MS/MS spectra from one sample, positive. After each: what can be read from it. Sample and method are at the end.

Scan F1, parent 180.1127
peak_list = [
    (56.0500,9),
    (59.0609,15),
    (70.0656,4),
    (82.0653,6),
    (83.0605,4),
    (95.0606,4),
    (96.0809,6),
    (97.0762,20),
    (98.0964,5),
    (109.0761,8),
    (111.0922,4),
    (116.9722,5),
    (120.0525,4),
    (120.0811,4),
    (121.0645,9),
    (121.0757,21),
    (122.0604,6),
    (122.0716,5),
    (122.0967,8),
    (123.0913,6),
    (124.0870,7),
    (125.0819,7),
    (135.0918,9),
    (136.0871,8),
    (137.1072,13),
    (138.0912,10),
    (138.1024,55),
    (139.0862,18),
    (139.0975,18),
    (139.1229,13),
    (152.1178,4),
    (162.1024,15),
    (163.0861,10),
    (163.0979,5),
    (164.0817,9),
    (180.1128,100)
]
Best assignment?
Composition C9H14N3O+; not identified further. Eluted at 7.7 min.
Fragment ions: 56.0500 C3H6N+ | 59.0609 C2H7N2+ | 70.0656 C4H8N+ | 82.0653 C5H8N+ (C4H6N2O lost) | 83.0605 C4H7N2+ (C5H7NO lost) | 95.0606 C5H7N2+ (C4H7NO lost) | 96.0809 C6H10N+ (C3H4N2O lost) | 97.0762 C5H9N2+ (C4H5NO lost) | 98.0964 C6H12N+ (C3H2N2O lost) | 109.0761 C6H9N2+ (C3H5NO lost) | 111.0922 C6H11N2+ (C3H3NO lost) | 120.0811 C8H10N+ (CH4N2O lost) | 121.0645 C8H9O+ (CH5N3 lost) | 121.0757 C7H9N2+ (C2H5NO lost) | 122.0604 C7H8NO+ (C2H6N2 lost) | 122.0716 C6H8N3+ (C3H6O lost) | 122.0967 C8H12N+ (CH2N2O lost) | 123.0913 C7H11N2+ (C2H3NO lost) | 124.0870 C6H10N3+ (C3H4O lost) | 135.0918 C8H11N2+ (CH3NO lost) | 136.0871 C7H10N3+ (C2H4O lost) | 137.1072 C8H13N2+ (HNCO lost) | 138.0912 C8H12NO+ (CH2N2 lost) | 138.1024 C7H12N3+ (C2H2O lost) | 139.0862 C7H11N2O+ (C2H3N lost) | 152.1178 C8H14N3+ (CO lost) | 162.1024 C9H12N3+ (H2O lost) | 163.0861 C9H11N2O+ (NH3 lost) | 164.0817 C8H10N3O+ (CH4 lost) | 180.1128 precursor

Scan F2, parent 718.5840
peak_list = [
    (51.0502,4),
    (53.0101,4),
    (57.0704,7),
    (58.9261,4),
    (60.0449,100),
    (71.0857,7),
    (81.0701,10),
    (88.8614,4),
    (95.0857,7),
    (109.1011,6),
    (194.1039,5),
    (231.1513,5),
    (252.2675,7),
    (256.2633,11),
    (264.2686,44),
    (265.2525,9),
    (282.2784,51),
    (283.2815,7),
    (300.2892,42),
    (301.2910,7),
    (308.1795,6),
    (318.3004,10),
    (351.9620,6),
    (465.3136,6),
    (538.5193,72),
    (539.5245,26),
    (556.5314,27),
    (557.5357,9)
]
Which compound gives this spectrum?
Likely formula C40H79NO9 ([M+H]+, ion C40H80NO9+). Likely class: Fatty Acyls. Eluted at 6.3 min.
Fragment ions: 57.0704 C4H9+ | 60.0449 C2H6NO+ | 71.0857 C5H11+ | 81.0701 C6H9+ | 95.0857 C7H11+ | 109.1011 C8H13+ | 252.2675 C17H34N+ | 256.2633 C16H34NO+ | 264.2686 C18H34N+ | 265.2525 C18H33O+ | 282.2784 C18H36NO+ | 300.2892 C18H38NO2+ | 318.3004 C18H40NO3+ | 538.5193 C34H68NO3+ | 556.5314 C34H70NO4+

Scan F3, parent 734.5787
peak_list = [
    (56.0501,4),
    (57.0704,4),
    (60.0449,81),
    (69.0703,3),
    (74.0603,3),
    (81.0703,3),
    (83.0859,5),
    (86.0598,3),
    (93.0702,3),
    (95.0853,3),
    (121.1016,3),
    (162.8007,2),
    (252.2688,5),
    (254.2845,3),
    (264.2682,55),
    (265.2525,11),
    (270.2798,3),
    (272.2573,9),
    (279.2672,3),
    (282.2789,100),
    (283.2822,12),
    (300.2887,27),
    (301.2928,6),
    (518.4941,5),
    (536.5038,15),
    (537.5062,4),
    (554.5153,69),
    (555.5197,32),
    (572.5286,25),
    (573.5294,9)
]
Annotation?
Likely formula C40H79NO10 ([M+H]+, ion C40H80NO10+). Eluted at 6.2 min.
Fragment ions: 56.0501 C3H6N+ | 57.0704 C4H9+ | 60.0449 C2H6NO+ | 83.0859 C6H11+ | 252.2688 C17H34N+ | 264.2682 C18H34N+ | 265.2525 C18H33O+ | 272.2573 C16H34NO2+ | 282.2789 C18H36NO+ | 300.2887 C18H38NO2+ | 536.5038 C34H66NO3+ | 554.5153 C34H68NO4+ | 572.5286 C34H70NO5+

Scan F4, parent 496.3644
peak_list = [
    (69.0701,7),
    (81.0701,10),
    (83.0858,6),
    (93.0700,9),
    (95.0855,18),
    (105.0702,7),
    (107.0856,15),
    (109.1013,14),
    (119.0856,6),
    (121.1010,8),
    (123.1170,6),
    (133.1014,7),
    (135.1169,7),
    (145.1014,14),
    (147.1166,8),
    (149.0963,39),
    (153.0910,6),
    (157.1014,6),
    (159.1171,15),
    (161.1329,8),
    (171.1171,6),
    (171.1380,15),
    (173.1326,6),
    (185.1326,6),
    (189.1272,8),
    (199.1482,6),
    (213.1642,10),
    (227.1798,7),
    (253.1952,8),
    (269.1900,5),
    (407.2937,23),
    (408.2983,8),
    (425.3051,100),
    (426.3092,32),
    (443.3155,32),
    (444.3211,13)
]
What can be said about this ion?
Level 3: related to the [M+NH4]+ ion of trihydroxycholestanoic acid, CC(CCCC(C)C1CCC2C3C(O)CC4CC(O)CCC4(C)C3CC(O)C12C)C(=O)O, with +CO (+27.9949 Da). 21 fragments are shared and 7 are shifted. So [M+NH4]+ of C28H46O6. The link is tentative. Eluted at 4.6 min.
Fragment ions: 81.0701 C6H9+ | 93.0700 C7H9+ | 95.0855 C7H11+ | 105.0702 C8H9+ | 107.0856 C8H11+ | 109.1013 C8H13+ | 119.0856 C9H11+ | 121.1010 C9H13+ | 123.1170 C9H15+ | 133.1014 C10H13+ | 135.1169 C10H15+ | 145.1014 C11H13+ | 147.1166 C11H15+ | 149.0963 C10H13O+ | 157.1014 C12H13+ | 159.1171 C12H15+ | 161.1329 C12H17+ | 171.1171 C13H15+ | 173.1326 C13H17+ | 185.1326 C14H17+ | 189.1272 C13H17O+ | 199.1482 C15H19+ | 213.1642 C16H21+ | 227.1798 C17H23+ | 253.1952 C19H25+ | 269.1900 C19H25O+ | 407.2937 C28H39O2+ (H11NO4 lost) | 425.3051 C28H41O3+ (H9NO3 lost) | 443.3155 C28H43O4+ (2 H2O + NH3 lost)

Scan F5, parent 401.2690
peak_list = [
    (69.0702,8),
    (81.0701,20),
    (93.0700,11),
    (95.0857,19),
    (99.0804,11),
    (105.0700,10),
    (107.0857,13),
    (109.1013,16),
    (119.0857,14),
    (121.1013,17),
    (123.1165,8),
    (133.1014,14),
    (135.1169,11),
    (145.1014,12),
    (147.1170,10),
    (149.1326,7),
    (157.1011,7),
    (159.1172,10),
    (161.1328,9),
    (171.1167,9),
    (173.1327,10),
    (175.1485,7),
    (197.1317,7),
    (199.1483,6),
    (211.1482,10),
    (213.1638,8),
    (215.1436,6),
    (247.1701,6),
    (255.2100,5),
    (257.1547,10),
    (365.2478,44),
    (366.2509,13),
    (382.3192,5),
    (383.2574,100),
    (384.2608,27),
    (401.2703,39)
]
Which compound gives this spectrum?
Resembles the [M+H-H2O]+ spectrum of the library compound (CC(CCC(=O)O)C1CCC2C3CC(=O)C4CC(O)CCC4(C)C3CCC12C, m/z 373.2737); the precursor differs by +CO. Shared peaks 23, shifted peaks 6. Ion formula C25H37O4+. The scaffold is a hypothesis. Eluted at 4.4 min.
Fragment ions: 95.0857 C7H11+ | 105.0700 C8H9+ | 107.0857 C8H11+ | 109.1013 C8H13+ | 119.0857 C9H11+ | 121.1013 C9H13+ | 133.1014 C10H13+ | 135.1169 C10H15+ | 145.1014 C11H13+ | 147.1170 C11H15+ | 149.1326 C11H17+ | 157.1011 C12H13+ | 159.1172 C12H15+ | 161.1328 C12H17+ | 171.1167 C13H15+ | 173.1327 C13H17+ | 175.1485 C13H19+ | 197.1317 C15H17+ | 199.1483 C15H19+ | 211.1482 C16H19+ | 213.1638 C16H21+ | 215.1436 C15H19O+ | 257.1547 C17H21O2+ | 365.2478 C25H33O2+ (2 H2O lost) | 383.2574 C25H35O3+ (H2O lost) | 401.2703 precursor

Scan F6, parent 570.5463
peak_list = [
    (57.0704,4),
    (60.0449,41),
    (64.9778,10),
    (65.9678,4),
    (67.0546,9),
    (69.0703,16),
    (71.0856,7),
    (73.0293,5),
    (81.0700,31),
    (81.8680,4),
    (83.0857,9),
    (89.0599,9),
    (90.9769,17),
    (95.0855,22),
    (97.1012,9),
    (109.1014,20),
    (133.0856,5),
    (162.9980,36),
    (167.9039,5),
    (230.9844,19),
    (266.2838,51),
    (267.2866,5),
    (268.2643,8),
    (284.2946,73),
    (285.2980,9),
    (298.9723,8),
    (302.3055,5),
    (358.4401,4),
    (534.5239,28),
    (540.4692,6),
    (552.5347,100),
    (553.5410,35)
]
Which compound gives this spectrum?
Likely formula C35H71NO4 ([M+H]+, ion C35H72NO4+). Likely class: Sphingolipids. Eluted at 7.1 min.
Fragment ions: 57.0704 C4H9+ | 60.0449 C2H6NO+ | 67.0546 C5H7+ | 69.0703 C5H9+ | 71.0856 C5H11+ | 73.0293 C3H5O2+ | 81.0700 C6H9+ | 83.0857 C6H11+ | 95.0855 C7H11+ | 97.1012 C7H13+ | 109.1014 C8H13+ | 266.2838 C18H36N+ | 268.2643 C17H34NO+ | 284.2946 C18H38NO+ | 302.3055 C18H40NO2+ | 534.5239 C35H68NO2+ (2 H2O lost) | 552.5347 C35H70NO3+ (H2O lost)

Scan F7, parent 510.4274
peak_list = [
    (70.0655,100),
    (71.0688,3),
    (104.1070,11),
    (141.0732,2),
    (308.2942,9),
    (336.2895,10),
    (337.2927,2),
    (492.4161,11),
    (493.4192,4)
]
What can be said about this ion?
Likely formula C29H55N3O4 ([M+H]+, ion C29H56N3O4+). Eluted at 5.7 min.
Fragment ions: 70.0655 C4H8N+ | 104.1070 C5H14NO+ | 308.2942 C20H38NO+ | 336.2895 C21H38NO2+ | 492.4161 C29H54N3O3+ (H2O lost)

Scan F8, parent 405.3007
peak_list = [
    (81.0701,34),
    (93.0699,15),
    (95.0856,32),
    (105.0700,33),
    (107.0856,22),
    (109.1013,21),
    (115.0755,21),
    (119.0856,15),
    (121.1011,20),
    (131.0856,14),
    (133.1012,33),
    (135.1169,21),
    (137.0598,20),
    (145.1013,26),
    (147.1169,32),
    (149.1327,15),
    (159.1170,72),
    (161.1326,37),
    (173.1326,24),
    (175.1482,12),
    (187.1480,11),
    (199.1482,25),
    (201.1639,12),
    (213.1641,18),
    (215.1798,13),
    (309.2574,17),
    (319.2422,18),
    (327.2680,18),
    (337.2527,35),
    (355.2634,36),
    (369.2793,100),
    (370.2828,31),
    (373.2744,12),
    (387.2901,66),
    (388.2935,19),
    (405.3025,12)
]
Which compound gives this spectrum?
[M+H]+ of C25H40O4; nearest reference COC(=O)CCC(C)C1CCC2C3CC(=O)C4CC(O)CCC4(C)C3CCC12C, or a close isomer. Alternative with the same formula: methyl (3alpha)-3-hydroxy-12-oxocholan-24-oate (COC(=O)CCC(C)C1CCC2C3CCC4CC(O)CCC4(C)C3CC(=O)C12C). Compound class: Lipids and lipid-like molecules / Steroids and steroid derivatives. Eluted at 5.2 min.
Fragment ions: 81.0701 C6H9+ | 93.0699 C7H9+ | 95.0856 C7H11+ | 105.0700 C8H9+ | 107.0856 C8H11+ | 109.1013 C8H13+ | 115.0755 C6H11O2+ | 119.0856 C9H11+ | 121.1011 C9H13+ | 131.0856 C10H11+ | 133.1012 C10H13+ | 135.1169 C10H15+ | 145.1013 C11H13+ | 147.1169 C11H15+ | 149.1327 C11H17+ | 159.1170 C12H15+ | 161.1326 C12H17+ | 173.1326 C13H17+ | 175.1482 C13H19+ | 187.1480 C14H19+ | 199.1482 C15H19+ | 201.1639 C15H21+ | 213.1641 C16H21+ | 319.2422 C24H31+ (CH10O4 lost) | 337.2527 C24H33O+ (CH8O3 lost) | 355.2634 C24H35O2+ (CH6O2 lost) | 369.2793 C25H37O2+ (2 H2O lost) | 387.2901 C25H39O3+ (H2O lost) | 405.3025 precursor

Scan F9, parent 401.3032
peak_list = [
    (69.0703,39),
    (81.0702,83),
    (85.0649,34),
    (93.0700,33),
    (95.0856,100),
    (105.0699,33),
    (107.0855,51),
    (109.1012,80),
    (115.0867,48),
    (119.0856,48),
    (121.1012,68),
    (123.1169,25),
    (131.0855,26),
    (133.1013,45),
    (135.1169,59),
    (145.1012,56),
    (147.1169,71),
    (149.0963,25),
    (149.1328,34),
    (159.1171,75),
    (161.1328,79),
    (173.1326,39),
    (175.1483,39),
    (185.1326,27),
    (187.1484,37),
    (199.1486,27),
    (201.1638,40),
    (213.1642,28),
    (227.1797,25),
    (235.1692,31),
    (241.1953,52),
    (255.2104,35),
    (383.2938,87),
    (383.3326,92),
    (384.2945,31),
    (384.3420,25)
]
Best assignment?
Composition C26H41O3+; not identified further. Likely class: Steroids and steroid derivatives. Eluted at 4.9 min.
Fragment ions: 69.0703 C5H9+ | 81.0702 C6H9+ | 85.0649 C5H9O+ | 93.0700 C7H9+ | 95.0856 C7H11+ | 105.0699 C8H9+ | 107.0855 C8H11+ | 109.1012 C8H13+ | 119.0856 C9H11+ | 121.1012 C9H13+ | 123.1169 C9H15+ | 131.0855 C10H11+ | 133.1013 C10H13+ | 135.1169 C10H15+ | 145.1012 C11H13+ | 147.1169 C11H15+ | 149.0963 C10H13O+ | 149.1328 C11H17+ | 159.1171 C12H15+ | 161.1328 C12H17+ | 173.1326 C13H17+ | 175.1483 C13H19+ | 185.1326 C14H17+ | 187.1484 C14H19+ | 199.1486 C15H19+ | 201.1638 C15H21+ | 213.1642 C16H21+ | 227.1797 C17H23+ | 235.1692 C15H23O2+ | 241.1953 C18H25+ | 255.2104 C19H27+ | 383.2938 C26H39O2+ (H2O lost)
Possible structures (probability): Inecalcitol, CC(CC#CC(C)(C)O)C1CCC2C(=CC=C3CC(O)CC(O)C3)CCCC21C as [M+H]+ (11%) | Dihomoavicholic acid, CC(CCCCC(=O)O)C1C(O)CC2C3C(O)CC4CC(O)CCC4(C)C3CCC21C as [M+H-2H2O]+ (6%) | CC(CCCCC(=O)O)C1CCC2C3C(O)C(O)C4CC(O)CCC4(C)C3CCC12C as [M+H-2H2O]+ (5%) | not listed (78%)

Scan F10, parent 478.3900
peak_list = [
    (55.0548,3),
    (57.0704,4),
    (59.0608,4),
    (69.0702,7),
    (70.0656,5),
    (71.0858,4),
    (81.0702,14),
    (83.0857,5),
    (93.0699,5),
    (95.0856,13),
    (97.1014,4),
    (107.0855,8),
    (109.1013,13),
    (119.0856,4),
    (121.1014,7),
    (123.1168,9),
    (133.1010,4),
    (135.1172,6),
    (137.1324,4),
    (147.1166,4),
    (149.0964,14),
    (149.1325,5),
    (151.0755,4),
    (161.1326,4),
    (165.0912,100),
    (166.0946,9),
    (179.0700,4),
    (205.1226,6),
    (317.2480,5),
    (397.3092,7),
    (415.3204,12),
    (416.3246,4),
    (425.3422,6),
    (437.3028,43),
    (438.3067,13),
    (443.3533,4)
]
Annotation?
Likely formula C29H48O4 ([M+NH4]+, ion C29H52NO4+). Likely class: Prenol lipids. Eluted at 5.5 min.
Fragment ions: 57.0704 C4H9+ | 69.0702 C5H9+ | 81.0702 C6H9+ | 83.0857 C6H11+ | 93.0699 C7H9+ | 95.0856 C7H11+ | 97.1014 C7H13+ | 107.0855 C8H11+ | 109.1013 C8H13+ | 121.1014 C9H13+ | 123.1168 C9H15+ | 135.1172 C10H15+ | 137.1324 C10H17+ | 147.1166 C11H15+ | 149.0964 C10H13O+ | 149.1325 C11H17+ | 151.0755 C9H11O2+ | 165.0912 C10H13O2+ | 205.1226 C13H17O2+ | 317.2480 C21H33O2+ | 397.3092 C27H41O2+ (C2H11NO2 lost) | 415.3204 C27H43O3+ (C2H9NO lost) | 425.3422 C29H45O2+ (2 H2O + NH3 lost) | 443.3533 C29H47O3+ (H2O + NH3 lost)
Possible structures for C29H48O4 [M+NH4]+ (probability): 13'-carboxy-alpha-tocopherol, Cc1c(C)c2c(c(C)c1O)CCC(C)(CCCC(C)CCCC(C)CCCC(C)C(=O)O)O2 (48%) | not listed (52%)

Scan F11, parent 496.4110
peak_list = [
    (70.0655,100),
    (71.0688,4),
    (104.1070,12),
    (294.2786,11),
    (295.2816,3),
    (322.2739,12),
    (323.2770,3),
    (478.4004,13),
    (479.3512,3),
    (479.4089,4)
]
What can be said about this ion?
Tentative composition C28H54N3O4+. Eluted at 5.6 min.
Fragment ions: 70.0655 C4H8N+ | 104.1070 C5H14NO+ | 294.2786 C19H36NO+ | 322.2739 C20H36NO2+ | 478.4004 C28H52N3O3+ (H2O lost)

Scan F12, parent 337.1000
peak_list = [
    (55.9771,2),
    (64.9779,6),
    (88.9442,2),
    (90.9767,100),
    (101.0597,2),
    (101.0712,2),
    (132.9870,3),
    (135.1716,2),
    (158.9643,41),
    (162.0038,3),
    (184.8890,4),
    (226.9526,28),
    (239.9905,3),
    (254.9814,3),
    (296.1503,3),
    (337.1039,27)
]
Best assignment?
Not annotated. Eluted at 7.5 min.

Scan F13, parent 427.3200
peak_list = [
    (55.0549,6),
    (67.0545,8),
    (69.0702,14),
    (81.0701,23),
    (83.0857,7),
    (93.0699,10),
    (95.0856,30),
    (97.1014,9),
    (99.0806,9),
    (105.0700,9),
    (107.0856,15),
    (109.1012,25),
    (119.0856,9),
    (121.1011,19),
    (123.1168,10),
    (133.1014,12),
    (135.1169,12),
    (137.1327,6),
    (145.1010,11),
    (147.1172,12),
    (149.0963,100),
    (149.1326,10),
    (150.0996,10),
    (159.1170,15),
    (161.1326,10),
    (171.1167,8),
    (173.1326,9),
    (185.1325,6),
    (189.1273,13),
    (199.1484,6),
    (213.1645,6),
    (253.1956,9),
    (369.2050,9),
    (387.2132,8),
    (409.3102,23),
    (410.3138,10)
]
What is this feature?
Composition C28H43O3+; not identified further. Eluted at 5.1 min.
Fragment ions: 55.0549 C4H7+ | 67.0545 C5H7+ | 69.0702 C5H9+ | 81.0701 C6H9+ | 83.0857 C6H11+ | 93.0699 C7H9+ | 95.0856 C7H11+ | 97.1014 C7H13+ | 99.0806 C6H11O+ | 105.0700 C8H9+ | 107.0856 C8H11+ | 109.1012 C8H13+ | 119.0856 C9H11+ | 121.1011 C9H13+ | 123.1168 C9H15+ | 133.1014 C10H13+ | 135.1169 C10H15+ | 137.1327 C10H17+ | 145.1010 C11H13+ | 147.1172 C11H15+ | 149.0963 C10H13O+ | 149.1326 C11H17+ | 159.1170 C12H15+ | 161.1326 C12H17+ | 171.1167 C13H15+ | 173.1326 C13H17+ | 185.1325 C14H17+ | 189.1273 C13H17O+ | 199.1484 C15H19+ | 213.1645 C16H21+ | 253.1956 C19H25+ | 409.3102 C28H41O2+ (H2O lost)

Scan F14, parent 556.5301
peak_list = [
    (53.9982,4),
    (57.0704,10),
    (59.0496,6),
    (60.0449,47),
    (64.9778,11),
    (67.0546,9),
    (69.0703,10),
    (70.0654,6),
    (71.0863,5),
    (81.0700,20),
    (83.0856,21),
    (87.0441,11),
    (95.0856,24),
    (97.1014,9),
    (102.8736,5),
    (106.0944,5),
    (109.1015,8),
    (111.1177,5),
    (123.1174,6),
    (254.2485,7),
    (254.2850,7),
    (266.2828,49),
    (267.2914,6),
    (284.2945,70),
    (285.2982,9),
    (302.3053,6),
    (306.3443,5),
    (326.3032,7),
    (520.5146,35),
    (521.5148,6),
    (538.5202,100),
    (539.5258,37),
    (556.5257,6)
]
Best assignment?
Likely formula C34H69NO4 ([M+H]+, ion C34H70NO4+). Likely class: Sphingolipids. Eluted at 6.9 min.
Fragment ions: 53.9982 C2NO+ | 57.0704 C4H9+ | 59.0496 C3H7O+ | 60.0449 C2H6NO+ | 67.0546 C5H7+ | 69.0703 C5H9+ | 70.0654 C4H8N+ | 71.0863 C5H11+ | 81.0700 C6H9+ | 83.0856 C6H11+ | 87.0441 C4H7O2+ | 95.0856 C7H11+ | 97.1014 C7H13+ | 109.1015 C8H13+ | 111.1177 C8H15+ | 123.1174 C9H15+ | 254.2485 C16H32NO+ | 254.2850 C17H36N+ | 266.2828 C18H36N+ | 284.2945 C18H38NO+ | 302.3053 C18H40NO2+ | 538.5202 C34H68NO3+ (H2O lost) | 556.5257 precursor

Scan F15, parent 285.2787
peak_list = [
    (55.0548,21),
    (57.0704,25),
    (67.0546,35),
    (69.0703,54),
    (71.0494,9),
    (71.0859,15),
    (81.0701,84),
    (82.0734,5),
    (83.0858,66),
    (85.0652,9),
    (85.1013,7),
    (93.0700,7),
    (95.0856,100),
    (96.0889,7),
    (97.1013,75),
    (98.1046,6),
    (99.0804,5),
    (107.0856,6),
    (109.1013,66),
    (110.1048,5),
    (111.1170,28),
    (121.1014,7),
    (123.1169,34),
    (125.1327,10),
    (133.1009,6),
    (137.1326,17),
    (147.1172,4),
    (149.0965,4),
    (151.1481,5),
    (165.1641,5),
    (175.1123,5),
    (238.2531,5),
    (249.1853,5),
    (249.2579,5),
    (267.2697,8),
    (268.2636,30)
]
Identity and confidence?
Composition C18H37O2+; not identified further. Likely class: Fatty Acyls. Eluted at 4.8 min.
Fragment ions: 55.0548 C4H7+ | 57.0704 C4H9+ | 67.0546 C5H7+ | 69.0703 C5H9+ | 71.0494 C4H7O+ | 71.0859 C5H11+ | 81.0701 C6H9+ | 83.0858 C6H11+ | 85.0652 C5H9O+ | 85.1013 C6H13+ | 93.0700 C7H9+ | 95.0856 C7H11+ | 97.1013 C7H13+ | 99.0804 C6H11O+ | 107.0856 C8H11+ | 109.1013 C8H13+ | 111.1170 C8H15+ | 121.1014 C9H13+ | 123.1169 C9H15+ | 125.1327 C9H17+ | 137.1326 C10H17+ | 151.1481 C11H19+ | 249.2579 C18H33+ (2 H2O lost) | 267.2697 C18H35O+ (H2O lost)

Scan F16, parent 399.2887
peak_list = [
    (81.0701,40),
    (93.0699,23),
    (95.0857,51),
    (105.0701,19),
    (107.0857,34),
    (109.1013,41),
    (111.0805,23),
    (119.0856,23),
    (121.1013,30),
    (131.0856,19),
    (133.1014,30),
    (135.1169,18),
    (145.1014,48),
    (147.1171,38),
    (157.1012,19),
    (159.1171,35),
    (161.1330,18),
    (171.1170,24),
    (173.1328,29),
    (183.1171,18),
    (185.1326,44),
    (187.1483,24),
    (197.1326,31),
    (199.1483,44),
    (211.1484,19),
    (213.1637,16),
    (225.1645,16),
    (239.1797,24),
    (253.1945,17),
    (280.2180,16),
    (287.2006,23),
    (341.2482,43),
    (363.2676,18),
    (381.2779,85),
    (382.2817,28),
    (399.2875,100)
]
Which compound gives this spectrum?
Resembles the [M+H-2H2O]+ spectrum of trihydroxycholestanoic acid (CC(CCCC(C)C1CCC2C3C(O)CC4CC(O)CCC4(C)C3CC(O)C12C)C(=O)O, m/z 415.3207); the precursor differs by -CH4. 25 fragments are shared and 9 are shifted. That gives C26H39O3+. The formula is firmer than the structure. Eluted at 4.9 min.
Fragment ions: 93.0699 C7H9+ | 95.0857 C7H11+ | 105.0701 C8H9+ | 107.0857 C8H11+ | 109.1013 C8H13+ | 119.0856 C9H11+ | 121.1013 C9H13+ | 131.0856 C10H11+ | 133.1014 C10H13+ | 135.1169 C10H15+ | 145.1014 C11H13+ | 147.1171 C11H15+ | 157.1012 C12H13+ | 159.1171 C12H15+ | 161.1330 C12H17+ | 171.1170 C13H15+ | 173.1328 C13H17+ | 183.1171 C14H15+ | 185.1326 C14H17+ | 187.1483 C14H19+ | 197.1326 C15H17+ | 199.1483 C15H19+ | 211.1484 C16H19+ | 213.1637 C16H21+ | 225.1645 C17H21+ | 239.1797 C18H23+ | 253.1945 C19H25+ | 287.2006 C19H27O2+ | 363.2676 C26H35O+ (2 H2O lost) | 381.2779 C26H37O2+ (H2O lost) | 399.2875 precursor

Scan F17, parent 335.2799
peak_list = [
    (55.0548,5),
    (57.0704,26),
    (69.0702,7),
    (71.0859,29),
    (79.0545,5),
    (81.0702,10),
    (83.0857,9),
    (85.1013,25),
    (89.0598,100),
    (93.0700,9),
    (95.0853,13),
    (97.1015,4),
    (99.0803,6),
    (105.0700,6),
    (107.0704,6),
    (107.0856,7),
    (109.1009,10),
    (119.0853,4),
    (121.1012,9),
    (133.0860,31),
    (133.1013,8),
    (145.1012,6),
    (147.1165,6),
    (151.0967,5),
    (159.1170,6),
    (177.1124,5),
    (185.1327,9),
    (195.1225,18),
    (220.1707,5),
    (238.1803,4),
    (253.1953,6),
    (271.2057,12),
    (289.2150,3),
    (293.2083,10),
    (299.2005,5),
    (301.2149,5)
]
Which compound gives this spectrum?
Likely formula C18H38O5 ([M+H]+, ion C18H39O5+). Likely class: Organooxygen compounds. Eluted at 5.2 min.
Fragment ions: 55.0548 C4H7+ | 57.0704 C4H9+ | 69.0702 C5H9+ | 71.0859 C5H11+ | 79.0545 C6H7+ | 81.0702 C6H9+ | 83.0857 C6H11+ | 85.1013 C6H13+ | 93.0700 C7H9+ | 95.0853 C7H11+ | 97.1015 C7H13+ | 99.0803 C6H11O+ | 105.0700 C8H9+ | 107.0704 C4H11O3+ | 107.0856 C8H11+ | 109.1009 C8H13+ | 119.0853 C9H11+ | 121.1012 C9H13+ | 133.1013 C10H13+ | 145.1012 C11H13+ | 147.1165 C11H15+ | 151.0967 C6H15O4+ | 159.1170 C12H15+ | 195.1225 C8H19O5+
Possible structures for C18H38O5 [M+H]+ (probability): 2-[2-[2-(2-decoxyethoxy)ethoxy]ethoxy]ethanol, CCCCCCCCCCOCCOCCOCCOCCO (41%) | not listed (59%)

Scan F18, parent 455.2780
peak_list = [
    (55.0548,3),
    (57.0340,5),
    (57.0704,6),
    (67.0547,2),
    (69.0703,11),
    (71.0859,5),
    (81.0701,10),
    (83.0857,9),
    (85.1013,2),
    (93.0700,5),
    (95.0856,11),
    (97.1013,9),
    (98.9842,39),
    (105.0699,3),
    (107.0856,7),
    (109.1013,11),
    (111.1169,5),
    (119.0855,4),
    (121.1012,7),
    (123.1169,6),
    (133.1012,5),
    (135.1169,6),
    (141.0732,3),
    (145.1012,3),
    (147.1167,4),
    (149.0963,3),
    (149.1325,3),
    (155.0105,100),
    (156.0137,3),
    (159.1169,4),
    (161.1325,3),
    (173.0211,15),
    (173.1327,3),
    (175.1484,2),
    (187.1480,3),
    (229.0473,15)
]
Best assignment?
Composition C21H44O8P+; not identified further. Likely class: Glycerophospholipids. Eluted at 5.2 min.
Fragment ions: 57.0340 C3H5O+ | 57.0704 C4H9+ | 69.0703 C5H9+ | 71.0859 C5H11+ | 81.0701 C6H9+ | 83.0857 C6H11+ | 93.0700 C7H9+ | 95.0856 C7H11+ | 97.1013 C7H13+ | 98.9842 H4O4P+ | 107.0856 C8H11+ | 109.1013 C8H13+ | 111.1169 C8H15+ | 121.1012 C9H13+ | 123.1169 C9H15+ | 133.1012 C10H13+ | 135.1169 C10H15+ | 155.0105 C3H8O5P+ | 159.1169 C12H15+ | 173.0211 C3H10O6P+ | 229.0473 C6H14O7P+

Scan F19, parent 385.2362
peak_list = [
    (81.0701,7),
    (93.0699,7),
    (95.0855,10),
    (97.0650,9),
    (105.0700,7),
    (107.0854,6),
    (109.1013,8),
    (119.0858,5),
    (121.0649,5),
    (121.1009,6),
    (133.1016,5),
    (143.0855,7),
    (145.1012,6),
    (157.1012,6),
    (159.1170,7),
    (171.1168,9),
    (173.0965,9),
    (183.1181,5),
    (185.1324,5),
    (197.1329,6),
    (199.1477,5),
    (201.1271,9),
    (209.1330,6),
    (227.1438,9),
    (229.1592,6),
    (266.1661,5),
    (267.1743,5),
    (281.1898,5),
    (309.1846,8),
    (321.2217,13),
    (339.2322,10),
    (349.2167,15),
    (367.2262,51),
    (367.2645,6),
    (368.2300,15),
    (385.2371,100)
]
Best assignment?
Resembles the [M+H-2H2O]+ spectrum of 3-alpha-7-beta-12-keto (CC(CCC(=O)O)C1CCC2C3C(O)CC4CC(O)CCC4(C)C3CC(=O)C12C, m/z 371.2581); the precursor differs by +O -H2. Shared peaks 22, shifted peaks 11. Ion formula C24H33O4+. The scaffold is a hypothesis. Eluted at 4.3 min.
Fragment ions: 95.0855 C7H11+ | 105.0700 C8H9+ | 107.0854 C8H11+ | 119.0858 C9H11+ | 121.0649 C8H9O+ | 121.1009 C9H13+ | 133.1016 C10H13+ | 143.0855 C11H11+ | 145.1012 C11H13+ | 157.1012 C12H13+ | 159.1170 C12H15+ | 171.1168 C13H15+ | 173.0965 C12H13O+ | 183.1181 C14H15+ | 185.1324 C14H17+ | 197.1329 C15H17+ | 199.1477 C15H19+ | 201.1271 C14H17O+ | 209.1330 C16H17+ | 227.1438 C16H19O+ | 229.1592 C16H21O+ | 267.1743 C19H23O+ | 321.2217 C23H29O+ (CH2O2 + H2O lost) | 339.2322 C23H31O2+ (CH2O2 lost) | 349.2167 C24H29O2+ (2 H2O lost) | 367.2262 C24H31O3+ (H2O lost) | 385.2371 precursor

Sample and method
Species: Rattus norvegicus
MS platform: Q Exactive
Study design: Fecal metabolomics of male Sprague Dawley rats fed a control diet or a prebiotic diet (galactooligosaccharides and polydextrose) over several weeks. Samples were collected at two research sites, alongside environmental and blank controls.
Material: feces
Project: ONR RatStudy
